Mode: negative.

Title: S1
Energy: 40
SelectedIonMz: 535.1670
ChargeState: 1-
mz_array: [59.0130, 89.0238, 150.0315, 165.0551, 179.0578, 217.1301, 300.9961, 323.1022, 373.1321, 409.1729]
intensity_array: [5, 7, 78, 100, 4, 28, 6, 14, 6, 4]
Composition C22H31O15-; not identified further. Class: Organooxygen compounds. Estimated probability 1.00. RT 5.1 min.
Peak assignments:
  59.0130 C2H3O2-
  89.0238 C3H5O3-
  150.0315 C8H6O3-•
  165.0551 C9H9O3-
  373.1321 C13H25O12- (loss of C9H6O3)

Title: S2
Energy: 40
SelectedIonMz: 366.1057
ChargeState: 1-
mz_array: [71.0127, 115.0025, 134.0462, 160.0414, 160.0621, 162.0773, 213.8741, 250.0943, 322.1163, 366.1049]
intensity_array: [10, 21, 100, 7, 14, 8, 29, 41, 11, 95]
Composition C14H16N5O7-; not identified further. Class: Purine nucleosides. Estimated probability 1.00. RT 5.1 min.
Peak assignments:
  71.0127 C3H3O2-
  115.0025 C4H3O4-
  134.0462 C5H4N5-
  160.0621 C7H6N5-
  162.0773 C7H8N5-
  250.0943 C12H14N2O4-•
  366.1049 C14H16N5O7- precursor

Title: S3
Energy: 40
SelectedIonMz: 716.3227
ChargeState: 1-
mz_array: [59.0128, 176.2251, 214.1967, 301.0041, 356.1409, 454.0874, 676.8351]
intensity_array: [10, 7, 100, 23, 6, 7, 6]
Level 4: C36H48FN3O11 | [M-H]-. RT 5.1 min.
Peak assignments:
  59.0128 C2H3O2-
  214.1967 C13H25FN-

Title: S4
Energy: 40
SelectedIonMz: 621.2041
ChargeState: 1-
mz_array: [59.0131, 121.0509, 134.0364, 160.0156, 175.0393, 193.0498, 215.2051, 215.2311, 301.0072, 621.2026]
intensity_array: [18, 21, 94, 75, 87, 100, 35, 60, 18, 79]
C26H37O17-; most likely C26H38O17 as [M-H]-. No structure assigned. Estimated probability 0.92. RT 5.1 min.
Peak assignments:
  59.0131 C2H3O2-
  134.0364 C8H6O2-•
  175.0393 C10H7O3-
  193.0498 C10H9O4-
  621.2026 C26H37O17- precursor

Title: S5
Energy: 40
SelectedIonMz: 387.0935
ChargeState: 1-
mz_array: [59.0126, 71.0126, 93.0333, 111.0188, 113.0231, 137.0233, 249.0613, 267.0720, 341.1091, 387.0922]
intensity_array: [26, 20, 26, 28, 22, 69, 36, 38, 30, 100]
Composition C16H19O11-; not identified further. Class: Organooxygen compounds. Estimated probability 0.98. RT 5.1 min.
Peak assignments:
  59.0126 C2H3O2-
  71.0126 C3H3O2-
  93.0333 C6H5O-
  113.0231 C5H5O3-
  137.0233 C7H5O3-
  387.0922 C16H19O11- precursor

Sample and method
Species: Triticum aestivum
Mass spectrometer: Thermo Q Exactive HF-X Orbitrap
Preparation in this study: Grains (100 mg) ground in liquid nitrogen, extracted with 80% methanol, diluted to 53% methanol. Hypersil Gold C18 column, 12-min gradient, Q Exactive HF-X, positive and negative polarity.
Material: grain
Extract: 80% methanol
Method: negative polarity, C18
Strain: Zhoumai 22
Sample: cultivar: ZM22
Project: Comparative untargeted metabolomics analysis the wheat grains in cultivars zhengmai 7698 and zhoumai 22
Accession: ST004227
